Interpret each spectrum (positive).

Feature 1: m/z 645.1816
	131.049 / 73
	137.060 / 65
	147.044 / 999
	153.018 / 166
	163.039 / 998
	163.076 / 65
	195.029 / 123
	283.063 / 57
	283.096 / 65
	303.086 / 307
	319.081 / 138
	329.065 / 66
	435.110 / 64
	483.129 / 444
Composition C31H33O15+; not identified further. It comes off at 246 s.
Peak formulas, by exact mass: 483.129 C25H23O10+; 435.110 C24H19O8+; 329.065 C17H13O7+; 319.081 C16H15O7+; 303.086 C16H15O6+; 283.096 C17H15O4+; 195.029 C9H7O5+; 163.076 C10H11O2+; 163.039 C9H7O3+; 153.018 C7H5O4+; 147.044 C9H7O2+; 137.060 C8H9O2+; 131.049 C9H7O+

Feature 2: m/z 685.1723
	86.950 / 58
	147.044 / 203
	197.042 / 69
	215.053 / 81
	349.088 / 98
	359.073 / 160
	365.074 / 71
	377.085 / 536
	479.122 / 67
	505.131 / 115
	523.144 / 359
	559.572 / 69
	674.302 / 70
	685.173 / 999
Likely formula C31H34O16 ([M+Na]+, ion C31H34NaO16+). It comes off at 256 s.
Peak formulas, by exact mass: 685.173 precursor; 505.131 C22H26NaO12+; 377.085 C16H18NaO9+; 359.073 C16H16NaO8+; 349.088 C15H18NaO8+; 215.053 C7H12NaO6+; 197.042 C7H10NaO5+; 147.044 C9H7O2+

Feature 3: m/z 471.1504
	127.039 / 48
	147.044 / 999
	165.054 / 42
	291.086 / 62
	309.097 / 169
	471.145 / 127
Composition C21H27O12+; not identified further. It comes off at 116 s.
Peak formulas, by exact mass: 471.145 precursor; 309.097 C15H17O7+; 291.086 C15H15O6+; 165.054 C9H9O3+; 147.044 C9H7O2+; 127.039 C6H7O3+

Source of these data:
Species: Silybum marianum
Mass spectrometer: Orbitrap Fusion
Study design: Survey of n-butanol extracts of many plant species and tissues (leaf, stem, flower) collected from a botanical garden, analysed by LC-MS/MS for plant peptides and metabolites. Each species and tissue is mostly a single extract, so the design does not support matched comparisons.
Material: flower
Setting: botanical garden, adult live plants
Project: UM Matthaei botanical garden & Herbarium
Keywords: Plant peptides
